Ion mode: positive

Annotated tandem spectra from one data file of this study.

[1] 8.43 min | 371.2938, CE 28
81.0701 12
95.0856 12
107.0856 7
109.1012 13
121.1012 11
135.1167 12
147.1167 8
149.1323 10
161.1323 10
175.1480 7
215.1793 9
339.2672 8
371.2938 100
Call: The ion is C25H39O2+. Class: Steroids and steroid derivatives. (p = 1.00).
Chance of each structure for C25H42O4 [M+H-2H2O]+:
CC(CC(C)C1CCC2C3C(O)CC4CC(O)CCC4(C)C3CCC12C)C(=O)O, p=0.08
Homochenodeoxycholic acid, CC(CCCC(=O)O)C1CCC2C3C(O)CC4CC(O)CCC4(C)C3CCC12C, p=0.05
something else, p=0.87
Annotated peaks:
m/z 371.2938 C25H39O2+ precursor
m/z 339.2672 C24H35O+ (CH4O lost)
m/z 215.1793 C16H23+
m/z 175.1480 C13H19+
m/z 161.1323 C12H17+
m/z 149.1323 C11H17+
m/z 147.1167 C11H15+
m/z 135.1167 C10H15+
m/z 121.1012 C9H13+
m/z 109.1012 C8H13+
m/z 107.0856 C8H11+
m/z 95.0856 C7H11+
m/z 81.0701 C6H9+

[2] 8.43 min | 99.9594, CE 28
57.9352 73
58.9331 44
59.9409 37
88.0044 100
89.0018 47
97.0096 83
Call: Unassigned.

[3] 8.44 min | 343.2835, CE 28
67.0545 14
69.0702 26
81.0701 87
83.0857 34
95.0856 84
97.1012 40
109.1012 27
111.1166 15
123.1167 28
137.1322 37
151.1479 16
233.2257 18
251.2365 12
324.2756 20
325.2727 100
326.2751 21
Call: [M+H]+ of MG 17:1, C20H38O4. (p = 0.90).
Annotated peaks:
m/z 325.2727 C20H37O3+ (H2O lost)
m/z 251.2365 C17H31O+ (C3H8O3 lost)
m/z 233.2257 C17H29+
m/z 151.1479 C11H19+
m/z 137.1322 C10H17+
m/z 123.1167 C9H15+
m/z 111.1166 C8H15+
m/z 109.1012 C8H13+
m/z 97.1012 C7H13+
m/z 95.0856 C7H11+
m/z 83.0857 C6H11+
m/z 81.0701 C6H9+
m/z 69.0702 C5H9+
m/z 67.0545 C5H7+

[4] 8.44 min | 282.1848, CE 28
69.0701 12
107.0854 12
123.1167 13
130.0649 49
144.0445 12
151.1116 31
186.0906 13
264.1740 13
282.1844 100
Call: The ion is C19H24NO+. Class: Indoles and derivatives. (p = 0.97).
Annotated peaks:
m/z 282.1844 C19H24NO+ precursor
m/z 264.1740 C19H22N+ (H2O lost)
m/z 186.0906 C12H12NO+ (C7H12 lost)
m/z 151.1116 C10H15O+
m/z 144.0445 C9H6NO+
m/z 130.0649 C9H8N+
m/z 123.1167 C9H15+
m/z 107.0854 C8H11+
m/z 69.0701 C5H9+

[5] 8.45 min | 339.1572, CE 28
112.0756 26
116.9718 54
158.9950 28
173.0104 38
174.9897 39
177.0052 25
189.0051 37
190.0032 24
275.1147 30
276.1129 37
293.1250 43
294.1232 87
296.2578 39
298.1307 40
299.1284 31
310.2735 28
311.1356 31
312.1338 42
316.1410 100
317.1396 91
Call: Unassigned.

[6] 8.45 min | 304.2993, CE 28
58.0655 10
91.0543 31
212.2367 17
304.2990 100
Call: Benzododecinium, CCCCCCCCCCCC[N+](C)(C)Cc1ccccc1 or a close isomer (C21H38N, [M]+). Class: Benzene and substituted derivatives. (p = 0.97).
Chance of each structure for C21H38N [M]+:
Benzododecinium, CCCCCCCCCCCC[N+](C)(C)Cc1ccccc1, p=0.97
something else, p=0.03
Annotated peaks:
m/z 304.2990 C21H38N+ precursor
m/z 212.2367 C14H30N+ (C7H8 lost)
m/z 91.0543 C7H7+
m/z 58.0655 C3H8N+

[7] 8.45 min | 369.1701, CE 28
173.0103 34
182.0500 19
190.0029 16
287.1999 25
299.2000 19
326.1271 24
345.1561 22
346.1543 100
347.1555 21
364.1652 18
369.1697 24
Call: No annotation.

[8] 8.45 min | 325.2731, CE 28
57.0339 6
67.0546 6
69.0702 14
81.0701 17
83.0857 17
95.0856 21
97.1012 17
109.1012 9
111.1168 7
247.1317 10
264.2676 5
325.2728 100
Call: The ion is C20H37O3+. (p = 1.00) Possibly an in-source product of 3.
Annotated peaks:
m/z 325.2728 C20H37O3+ precursor
m/z 111.1168 C8H15+
m/z 109.1012 C8H13+
m/z 97.1012 C7H13+
m/z 95.0856 C7H11+
m/z 83.0857 C6H11+
m/z 81.0701 C6H9+
m/z 69.0702 C5H9+
m/z 67.0546 C5H7+
m/z 57.0339 C3H5O+

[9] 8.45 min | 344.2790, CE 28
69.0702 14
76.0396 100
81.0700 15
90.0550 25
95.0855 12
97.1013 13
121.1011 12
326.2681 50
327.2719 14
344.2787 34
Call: The ion is C19H38NO4+. Class: Carboxylic acids and derivatives. (p = 1.00).
Annotated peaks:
m/z 344.2787 C19H38NO4+ precursor
m/z 326.2681 C19H36NO3+ (H2O lost)
m/z 121.1011 C9H13+
m/z 97.1013 C7H13+
m/z 95.0855 C7H11+
m/z 90.0550 C3H8NO2+
m/z 81.0700 C6H9+
m/z 76.0396 C2H6NO2+
m/z 69.0702 C5H9+

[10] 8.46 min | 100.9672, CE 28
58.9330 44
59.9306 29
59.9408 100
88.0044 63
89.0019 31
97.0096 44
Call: No confident match or formula.

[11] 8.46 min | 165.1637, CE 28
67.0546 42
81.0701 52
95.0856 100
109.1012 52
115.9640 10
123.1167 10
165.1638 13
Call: The ion is C12H21+. (p = 1.00).
Annotated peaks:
m/z 165.1638 C12H21+ precursor
m/z 123.1167 C9H15+ (C3H6 lost)
m/z 109.1012 C8H13+ (C4H8 lost)
m/z 95.0856 C7H11+ (C5H10 lost)
m/z 81.0701 C6H9+ (C6H12 lost)
m/z 67.0546 C5H7+ (C7H14 lost)

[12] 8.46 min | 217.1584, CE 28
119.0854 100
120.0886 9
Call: The ion is C15H21O+. (p = 1.00).
Annotated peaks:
m/z 119.0854 C9H11+ (C6H10O lost)

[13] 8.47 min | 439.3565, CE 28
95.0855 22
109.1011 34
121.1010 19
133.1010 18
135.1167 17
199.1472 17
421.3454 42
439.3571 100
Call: The ion is C30H47O2+. (p = 1.00).
Annotated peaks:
m/z 439.3571 C30H47O2+ precursor
m/z 421.3454 C30H45O+ (H2O lost)
m/z 199.1472 C15H19+
m/z 135.1167 C10H15+
m/z 133.1010 C10H13+
m/z 121.1010 C9H13+
m/z 109.1011 C8H13+
m/z 95.0855 C7H11+

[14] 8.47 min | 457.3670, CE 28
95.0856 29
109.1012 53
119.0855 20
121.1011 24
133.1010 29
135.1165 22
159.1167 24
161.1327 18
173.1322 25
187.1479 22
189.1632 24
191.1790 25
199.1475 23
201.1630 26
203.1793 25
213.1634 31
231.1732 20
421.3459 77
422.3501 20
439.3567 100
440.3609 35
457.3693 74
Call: Level 3: related to the [M+H-H2O]+ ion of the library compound, CC(CCC(=O)O)C1CCC2C3CC(=O)C4CC(O)CCC4(C)C3CCC12C, with +C6H12 (+84.0939 Da). Ion formula C30H49O3+. The formula is firmer than the structure.
Annotated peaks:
m/z 457.3693 C30H49O3+ precursor
m/z 439.3567 C30H47O2+ (H2O lost)
m/z 421.3459 C30H45O+ (2 H2O lost)
m/z 213.1634 C16H21+
m/z 203.1793 C15H23+
m/z 201.1630 C15H21+
m/z 199.1475 C15H19+
m/z 191.1790 C14H23+
m/z 189.1632 C14H21+
m/z 187.1479 C14H19+
m/z 173.1322 C13H17+
m/z 161.1327 C12H17+
m/z 159.1167 C12H15+
m/z 135.1165 C10H15+
m/z 133.1010 C10H13+
m/z 121.1011 C9H13+
m/z 119.0855 C9H11+
m/z 109.1012 C8H13+
m/z 95.0856 C7H11+

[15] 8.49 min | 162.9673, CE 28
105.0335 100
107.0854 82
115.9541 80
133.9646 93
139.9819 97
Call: No annotation.

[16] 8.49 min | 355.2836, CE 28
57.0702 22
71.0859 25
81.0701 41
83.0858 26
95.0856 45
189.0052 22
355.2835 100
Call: The ion is C21H39O4+. (p = 0.91).
Annotated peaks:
m/z 355.2835 C21H39O4+ precursor
m/z 95.0856 C7H11+
m/z 83.0858 C6H11+
m/z 81.0701 C6H9+
m/z 71.0859 C5H11+
m/z 57.0702 C4H9+

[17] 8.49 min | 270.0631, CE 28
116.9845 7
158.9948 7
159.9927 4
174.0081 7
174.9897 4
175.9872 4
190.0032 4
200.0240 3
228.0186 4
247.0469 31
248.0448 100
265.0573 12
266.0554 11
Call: Unknown.

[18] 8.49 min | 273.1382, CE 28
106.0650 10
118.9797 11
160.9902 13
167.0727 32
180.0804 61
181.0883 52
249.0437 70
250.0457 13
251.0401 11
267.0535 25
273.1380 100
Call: No annotation.

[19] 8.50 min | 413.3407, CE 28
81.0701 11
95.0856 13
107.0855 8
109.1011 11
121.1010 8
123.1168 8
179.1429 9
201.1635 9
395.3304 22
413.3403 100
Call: The ion is C28H45O2+. (p = 0.99).
Annotated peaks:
m/z 413.3403 C28H45O2+ precursor
m/z 395.3304 C28H43O+ (H2O lost)
m/z 201.1635 C15H21+
m/z 179.1429 C12H19O+
m/z 123.1168 C9H15+
m/z 121.1010 C9H13+
m/z 109.1011 C8H13+
m/z 107.0855 C8H11+
m/z 95.0856 C7H11+
m/z 81.0701 C6H9+

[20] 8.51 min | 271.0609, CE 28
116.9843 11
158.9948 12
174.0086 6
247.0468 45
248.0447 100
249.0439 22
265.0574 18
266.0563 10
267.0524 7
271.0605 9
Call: No annotation.
